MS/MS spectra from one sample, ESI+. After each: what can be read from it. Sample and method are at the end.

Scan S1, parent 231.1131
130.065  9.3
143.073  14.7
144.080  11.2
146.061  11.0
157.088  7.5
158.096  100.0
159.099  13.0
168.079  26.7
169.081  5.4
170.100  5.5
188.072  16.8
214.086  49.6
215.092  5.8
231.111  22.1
Formula C13H14N2O2, ion [M+H]+. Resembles Tetrahydroharman-3-carboxylic acid (c1cccc2[nH]c3c(c12)CC(C(=O)O)NC3C) but not peak for peak; possibly an isomer. Class: Alkaloids and derivatives > Harmala alkaloids. Eluted at 1.9 min.

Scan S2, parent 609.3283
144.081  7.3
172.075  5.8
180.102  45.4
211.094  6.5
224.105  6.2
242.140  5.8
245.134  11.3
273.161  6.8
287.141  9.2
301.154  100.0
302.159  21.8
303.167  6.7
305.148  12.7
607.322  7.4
C33H45N4O7+; most likely C33H44N4O7 as [M+H]+. No structure assigned. Likely class: Tetrapyrroles and derivatives. Confidence 0.91. Eluted at 3.2 min.
Ranked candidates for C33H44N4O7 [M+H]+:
  C=CC1=C(C)C(Cc2[nH]c(Cc3[nH]c(CC4NC(=O)C(C)C4CCO)c(C)c3CCC(=O)O)c(CCC(=O)O)c2C)NC1=O: 12%
  other: 88%

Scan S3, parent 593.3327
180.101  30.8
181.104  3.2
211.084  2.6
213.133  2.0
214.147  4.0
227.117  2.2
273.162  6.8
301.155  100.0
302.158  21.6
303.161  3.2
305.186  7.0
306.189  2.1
Ion formula C33H45N4O6+; adduct and structure open. Likely class: Tetrapyrroles and derivatives. Confidence 1.00. Eluted at 4.9 min.

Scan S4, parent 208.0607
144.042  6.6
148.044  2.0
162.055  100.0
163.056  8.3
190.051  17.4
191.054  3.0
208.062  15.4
C10H10NO4+; most likely C10H9NO4 as [M+H]+. No structure assigned. Confidence 0.98. Eluted at 1.5 min.
Ranked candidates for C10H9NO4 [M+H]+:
  2-(6-hydroxy-2-oxo-1,3-dihydroindol-3-yl)acetic acid, O=C(O)CC1C(=O)Nc2cc(O)ccc21: 8%
  2-(7-hydroxy-2-oxo-1,3-dihydroindol-3-yl)acetic acid, O=C(O)CC1C(=O)Nc2c(O)cccc21: 7%
  2-(5-hydroxy-2-oxo-1,3-dihydroindol-3-yl)acetic acid, O=C(O)CC1C(=O)Nc2ccc(O)cc21 (in silico): 5%
  other: 80%

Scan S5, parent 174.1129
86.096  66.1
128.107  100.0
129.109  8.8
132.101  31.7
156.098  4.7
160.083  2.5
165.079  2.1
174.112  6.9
Neutral formula C8H15NO3 ([M+H]+); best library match N-acetyl-l-leucine, SMILES CC(=O)NC(CC(C)C)C(=O)O. Could also be N-Acetyl-D-allo-isoleucine (CCC(C)C(NC(C)=O)C(=O)O). (Organic acids and derivatives > Carboxylic acids and derivatives). Eluted at 2.3 min.

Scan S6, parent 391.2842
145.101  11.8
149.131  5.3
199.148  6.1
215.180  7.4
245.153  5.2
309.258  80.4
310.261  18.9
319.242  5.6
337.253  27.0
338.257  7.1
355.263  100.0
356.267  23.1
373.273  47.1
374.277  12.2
Neutral formula C24H38O4 ([M+H]+); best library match 12-Ketolithocholic acid, SMILES CC12C(=O)CC3C(CCC4CC(O)CCC43C)C1CCC2C(C)CCC(=O)O. Stereochemistry is not determined. Compound class: Lipids and lipid-like molecules / Steroids and steroid derivatives. Eluted at 3.9 min.

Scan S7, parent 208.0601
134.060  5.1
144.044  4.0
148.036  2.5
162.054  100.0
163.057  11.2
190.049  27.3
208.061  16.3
Main product ions: 190.049 C10H8NO3+, 162.054 C9H8NO2+, 134.060 C8H8NO+. C10H10NO4+; most likely C10H9NO4 as [M+H]+. No structure assigned. Confidence 0.98. Eluted at 1.6 min.
Ranked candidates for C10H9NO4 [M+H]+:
  2-(6-hydroxy-2-oxo-1,3-dihydroindol-3-yl)acetic acid, O=C(O)CC1C(=O)Nc2cc(O)ccc21: 8%
  2-(7-hydroxy-2-oxo-1,3-dihydroindol-3-yl)acetic acid, O=C(O)CC1C(=O)Nc2c(O)cccc21: 7%
  2-(5-hydroxy-2-oxo-1,3-dihydroindol-3-yl)acetic acid, O=C(O)CC1C(=O)Nc2ccc(O)cc21 (in silico): 5%
  other: 80%

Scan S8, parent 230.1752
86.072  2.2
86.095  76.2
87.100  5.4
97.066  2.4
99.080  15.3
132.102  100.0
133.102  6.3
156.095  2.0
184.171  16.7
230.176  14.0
C12H24NO3+; most likely C12H23NO3 as [M+H]+. No structure assigned. Confidence 1.00. Eluted at 3.2 min.

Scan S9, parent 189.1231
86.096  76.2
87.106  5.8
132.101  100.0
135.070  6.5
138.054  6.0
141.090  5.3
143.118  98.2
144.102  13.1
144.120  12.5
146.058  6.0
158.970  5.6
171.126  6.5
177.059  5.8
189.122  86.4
Fragment formulas: 143.118 C7H15N2O+, 132.101 C6H14NO2+. C8H17N2O3+; most likely C8H16N2O3 as [M+H]+. No structure assigned. Likely class: Carboxylic acids and derivatives. Confidence 0.93. Eluted at 0.6 min.
Ranked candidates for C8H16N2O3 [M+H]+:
  Gly-Ile, CCC(C)C(NC(=O)CN)C(=O)O: 15%
  Gly-Leu, CC(C)CC(NC(=O)CN)C(=O)O: 12%
  other: 73%

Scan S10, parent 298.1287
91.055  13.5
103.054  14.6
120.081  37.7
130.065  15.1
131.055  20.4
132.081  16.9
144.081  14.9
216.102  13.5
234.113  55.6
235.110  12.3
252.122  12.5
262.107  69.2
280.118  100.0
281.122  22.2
Fragment formulas: 280.118 C14H18NO5+, 262.107 C14H16NO4+, 120.081 C8H10N+. C14H20NO6+; most likely C14H19NO6 as [M+H]+. No structure assigned. Likely class: Carboxylic acids and derivatives. Confidence 0.96. Eluted at 0.5 min.
Ranked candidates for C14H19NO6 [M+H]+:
  O=C(O)C(Cc1ccccc1)NCC1(O)OCC(O)C1O: 24%
  O=C(O)C(Cc1ccccc1)NCC(=O)C(O)C(O)CO: 19%
  other: 57%

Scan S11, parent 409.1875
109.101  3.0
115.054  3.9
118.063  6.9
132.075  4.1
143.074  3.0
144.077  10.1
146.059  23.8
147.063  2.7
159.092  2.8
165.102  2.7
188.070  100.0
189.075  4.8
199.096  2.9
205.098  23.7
Ion formula C22H25N4O4+; adduct and structure open. Confidence 0.99. Eluted at 0.9 min.
Ranked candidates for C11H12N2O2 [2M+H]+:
  Tryptophan, NC(Cc1c[nH]c2ccccc12)C(=O)O: 30%
  other: 70%

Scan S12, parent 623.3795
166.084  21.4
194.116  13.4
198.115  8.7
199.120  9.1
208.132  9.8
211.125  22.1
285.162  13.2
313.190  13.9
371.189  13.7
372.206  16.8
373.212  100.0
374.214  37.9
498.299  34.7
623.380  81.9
Unassigned. Eluted at 3.1 min.

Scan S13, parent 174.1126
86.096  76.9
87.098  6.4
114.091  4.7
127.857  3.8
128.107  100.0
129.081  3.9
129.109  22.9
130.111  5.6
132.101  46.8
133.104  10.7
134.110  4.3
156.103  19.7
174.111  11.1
Losses: C2H2O (ketene) to 132.101, CH2O2 (formic acid (or H2O + CO)) to 128.107. Characteristic ions: 86.096 leucine/isoleucine immonium. Level 2: N-acetyl-l-leucine | C8H15NO3 | [M+H]+ | C(C)(=O)NC(CC(C)C)C(=O)O No standard was run, so an isomer is possible. Eluted at 2.3 min.

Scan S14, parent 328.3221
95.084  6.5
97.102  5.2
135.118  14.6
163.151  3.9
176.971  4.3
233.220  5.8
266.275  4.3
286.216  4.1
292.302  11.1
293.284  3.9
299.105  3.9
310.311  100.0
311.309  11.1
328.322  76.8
No annotation. Eluted at 4.8 min.

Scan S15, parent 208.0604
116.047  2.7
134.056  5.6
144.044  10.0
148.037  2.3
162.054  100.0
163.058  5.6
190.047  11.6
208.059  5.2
C10H10NO4+; most likely C10H9NO4 as [M+H]+. No structure assigned. Likely class: Indoles and derivatives. Confidence 0.98. Eluted at 1.6 min.
Ranked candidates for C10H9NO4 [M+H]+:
  2-(7-hydroxy-2-oxo-1,3-dihydroindol-3-yl)acetic acid, O=C(O)CC1C(=O)Nc2c(O)cccc21: 14%
  2-(6-hydroxy-2-oxo-1,3-dihydroindol-3-yl)acetic acid, O=C(O)CC1C(=O)Nc2cc(O)ccc21: 5%
  2-(5-hydroxy-2-oxo-1,3-dihydroindol-3-yl)acetic acid, O=C(O)CC1C(=O)Nc2ccc(O)cc21 (in silico): 3%
  other: 78%

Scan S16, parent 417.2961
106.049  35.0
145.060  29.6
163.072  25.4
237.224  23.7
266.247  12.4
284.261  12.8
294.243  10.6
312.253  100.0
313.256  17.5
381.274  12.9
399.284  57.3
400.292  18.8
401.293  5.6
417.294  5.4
Fragments: 399.284 C21H39N2O5+, 312.253 C18H34NO3+, 106.049 C3H8NO3+. C21H41N2O6+; most likely C21H40N2O6 as [M+H]+. No structure assigned. Likely class: Carboxylic acids and derivatives. Confidence 0.97. Eluted at 4.5 min.
Ranked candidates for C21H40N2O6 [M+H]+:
  CCCCCCCCCCCCCC(O)CC(=O)NCC(=O)NC(CO)C(=O)O (in silico): 20%
  CC(C)CCCCCCCCCCC(O)CC(=O)NCC(=O)NC(CO)C(=O)O (in silico): 4%
  other: 76%

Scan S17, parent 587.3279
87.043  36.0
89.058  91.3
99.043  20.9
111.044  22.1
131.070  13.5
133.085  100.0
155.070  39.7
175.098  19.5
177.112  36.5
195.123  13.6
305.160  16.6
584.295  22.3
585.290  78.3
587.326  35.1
Ion formula C26H51O14+; adduct and structure open. This ion alone may not settle the call. Confidence 0.95. Eluted at 2.6 min.

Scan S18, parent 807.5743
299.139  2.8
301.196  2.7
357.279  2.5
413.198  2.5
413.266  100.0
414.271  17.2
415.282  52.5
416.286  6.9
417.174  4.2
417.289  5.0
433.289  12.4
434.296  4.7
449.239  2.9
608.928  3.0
Ion formula C48H80NaO8+; adduct and structure open. Confidence 0.96. Eluted at 4.3 min.

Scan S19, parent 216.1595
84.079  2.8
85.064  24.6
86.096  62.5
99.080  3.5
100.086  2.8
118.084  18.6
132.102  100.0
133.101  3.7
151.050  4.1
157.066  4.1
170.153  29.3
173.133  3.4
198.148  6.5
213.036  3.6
Ion formula C11H22NO3+; adduct and structure open. Likely class: Carboxylic acids and derivatives. Confidence 1.00. Eluted at 3.0 min.

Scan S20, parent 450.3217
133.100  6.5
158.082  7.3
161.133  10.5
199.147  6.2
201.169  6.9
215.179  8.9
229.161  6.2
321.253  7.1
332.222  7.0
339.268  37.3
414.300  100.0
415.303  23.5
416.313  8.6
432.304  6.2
[M+H]+ of C26H43NO5: Glycoursodeoxycholic acid, CC(CCC(=O)NCC(=O)O)C1CCC2C3C(O)CC4CC(O)CCC4(C)C3CCC12C, or an isomer much like it. Likely class: Steroids and steroid derivatives. Confidence 0.92. Eluted at 3.7 min.

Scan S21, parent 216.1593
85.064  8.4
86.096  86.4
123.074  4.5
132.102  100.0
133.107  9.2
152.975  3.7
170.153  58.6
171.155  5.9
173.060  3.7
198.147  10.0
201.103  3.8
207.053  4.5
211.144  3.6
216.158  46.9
Ion formula C11H22NO3+; adduct and structure open. Likely class: Carboxylic acids and derivatives. Confidence 1.00. Eluted at 3.0 min.

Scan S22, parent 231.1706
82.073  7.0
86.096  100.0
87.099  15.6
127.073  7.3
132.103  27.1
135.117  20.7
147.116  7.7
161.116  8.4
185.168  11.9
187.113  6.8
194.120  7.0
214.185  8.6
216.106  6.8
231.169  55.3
C11H23N2O3+; most likely C11H22N2O3 as [M+H]+. No structure assigned. Likely class: Carboxylic acids and derivatives. Confidence 0.95. Eluted at 2.5 min.

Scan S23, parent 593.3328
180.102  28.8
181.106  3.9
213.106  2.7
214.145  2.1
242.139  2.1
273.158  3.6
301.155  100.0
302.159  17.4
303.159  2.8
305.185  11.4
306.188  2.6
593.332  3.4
Fragments: 305.185 C17H25N2O3+, 180.102 C10H14NO2+. Ion formula C33H45N4O6+; adduct and structure open. Likely class: Tetrapyrroles and derivatives. Confidence 1.00. Eluted at 4.9 min.

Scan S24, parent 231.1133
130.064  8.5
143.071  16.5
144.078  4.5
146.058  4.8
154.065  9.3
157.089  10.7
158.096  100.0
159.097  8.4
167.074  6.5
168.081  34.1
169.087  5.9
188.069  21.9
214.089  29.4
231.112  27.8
Marker ions: 130.064 indolylmethyl (quinolinium). Neutral formula C13H14N2O2 ([M+H]+); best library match Tetrahydroharman-3-carboxylic acid, SMILES CC1NC(C(=O)O)Cc2c1[nH]c1ccccc21. Eluted at 1.8 min.

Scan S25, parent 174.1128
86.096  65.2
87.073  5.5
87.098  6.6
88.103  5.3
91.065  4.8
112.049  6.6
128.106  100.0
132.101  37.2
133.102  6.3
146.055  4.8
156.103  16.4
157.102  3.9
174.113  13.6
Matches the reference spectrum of N-acetyl-l-leucine. Formula C8H15NO3, ion [M+H]+, structure CC(=O)NC(CC(C)C)C(=O)O. A positional isomer or stereoisomer could give the same spectrum. Eluted at 2.3 min.

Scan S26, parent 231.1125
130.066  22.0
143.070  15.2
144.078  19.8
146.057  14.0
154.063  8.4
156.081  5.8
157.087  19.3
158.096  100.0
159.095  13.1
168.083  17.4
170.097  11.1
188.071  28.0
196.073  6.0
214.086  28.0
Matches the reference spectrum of Tetrahydroharman-3-carboxylic acid. Formula C13H14N2O2, ion [M+H]+, structure CC1NC(C(=O)O)Cc2c1[nH]c1ccccc21. Eluted at 1.9 min.

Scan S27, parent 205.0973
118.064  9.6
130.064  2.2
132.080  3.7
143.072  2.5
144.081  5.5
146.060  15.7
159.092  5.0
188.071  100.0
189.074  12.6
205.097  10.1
Putatively Tryptophan (C11H12N2O2, [M+H]+): NC(Cc1c[nH]c2ccccc12)C(=O)O The isomer O=C(O)CNCc1c[nH]c2ccccc12 fits about as well. Eluted at 0.8 min.

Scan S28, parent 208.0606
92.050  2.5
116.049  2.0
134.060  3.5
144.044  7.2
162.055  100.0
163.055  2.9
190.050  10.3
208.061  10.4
Fragment formulas: 190.050 C10H8NO3+, 162.055 C9H8NO2+, 144.044 C9H6NO+. C10H10NO4+; most likely C10H9NO4 as [M+H]+. No structure assigned. Likely class: Indoles and derivatives. Confidence 0.98. Eluted at 1.6 min.
Ranked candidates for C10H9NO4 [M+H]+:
  2-(7-hydroxy-2-oxo-1,3-dihydroindol-3-yl)acetic acid, O=C(O)CC1C(=O)Nc2c(O)cccc21: 14%
  2-(6-hydroxy-2-oxo-1,3-dihydroindol-3-yl)acetic acid, O=C(O)CC1C(=O)Nc2cc(O)ccc21: 5%
  2-(5-hydroxy-2-oxo-1,3-dihydroindol-3-yl)acetic acid, O=C(O)CC1C(=O)Nc2ccc(O)cc21 (in silico): 3%
  other: 78%

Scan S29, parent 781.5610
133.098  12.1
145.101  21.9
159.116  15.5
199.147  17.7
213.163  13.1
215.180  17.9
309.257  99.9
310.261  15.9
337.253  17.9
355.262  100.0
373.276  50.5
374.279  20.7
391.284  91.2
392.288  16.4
Main product ions: 391.284 C24H39O4+, 355.262 C24H35O2+, 309.257 C23H33+. Ion formula C48H77O8+; adduct and structure open. Likely class: Steroids and steroid derivatives. Confidence 1.00. Eluted at 3.9 min.

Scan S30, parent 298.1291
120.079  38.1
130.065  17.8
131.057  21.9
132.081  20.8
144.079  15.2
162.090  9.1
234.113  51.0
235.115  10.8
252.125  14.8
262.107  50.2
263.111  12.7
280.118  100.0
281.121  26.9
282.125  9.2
Fragment formulas: 280.118 C14H18NO5+, 234.113 C13H16NO3+. C14H20NO6+; most likely C14H19NO6 as [M+H]+. No structure assigned. Likely class: Carboxylic acids and derivatives. Confidence 0.95. Eluted at 0.6 min.
Ranked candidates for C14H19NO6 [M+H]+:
  O=C(O)C(Cc1ccccc1)NCC1(O)OCC(O)C1O: 24%
  O=C(O)C(Cc1ccccc1)NCC(=O)C(O)C(O)CO: 19%
  other: 57%

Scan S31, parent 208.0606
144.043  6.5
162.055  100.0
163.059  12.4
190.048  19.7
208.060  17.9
C10H10NO4+; most likely C10H9NO4 as [M+H]+. No structure assigned. Confidence 0.98. Eluted at 1.5 min.
Ranked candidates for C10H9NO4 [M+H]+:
  2-(6-hydroxy-2-oxo-1,3-dihydroindol-3-yl)acetic acid, O=C(O)CC1C(=O)Nc2cc(O)ccc21: 8%
  2-(7-hydroxy-2-oxo-1,3-dihydroindol-3-yl)acetic acid, O=C(O)CC1C(=O)Nc2c(O)cccc21: 7%
  2-(5-hydroxy-2-oxo-1,3-dihydroindol-3-yl)acetic acid, O=C(O)CC1C(=O)Nc2ccc(O)cc21 (in silico): 5%
  other: 80%

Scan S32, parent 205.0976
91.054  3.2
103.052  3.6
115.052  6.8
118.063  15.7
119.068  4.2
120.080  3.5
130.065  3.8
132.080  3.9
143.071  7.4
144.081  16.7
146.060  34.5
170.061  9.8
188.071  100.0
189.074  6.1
Fragments: 146.060 C9H8NO+, 144.081 C10H10N+. [M+H]+ of Tryptophan (C11H12N2O2); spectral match. NC(Cc1c[nH]c2ccccc12)C(=O)O The isomer O=C(O)CNCc1c[nH]c2ccccc12 fits about as well. Eluted at 0.8 min.

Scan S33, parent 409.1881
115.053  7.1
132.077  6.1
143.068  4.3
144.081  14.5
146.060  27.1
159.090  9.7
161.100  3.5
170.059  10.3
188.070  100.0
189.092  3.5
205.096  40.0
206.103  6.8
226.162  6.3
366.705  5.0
Fragment formulas: 205.096 C11H13N2O2+, 188.070 C11H10NO2+, 146.060 C9H8NO+, 144.081 C10H10N+. Ion formula C22H25N4O4+; adduct and structure open. Likely class: Indoles and derivatives. Confidence 0.99. Eluted at 0.9 min.
Ranked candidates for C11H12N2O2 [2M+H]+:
  Tryptophan, NC(Cc1c[nH]c2ccccc12)C(=O)O: 30%
  other: 70%

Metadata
Organism: Homo sapiens
Acquired on: maXis
This injection: clinical group: healthy; extract: methanol-water (1:1); method: reverse phase C18, ESI positive, maXis II; material: feces
Study: twin study
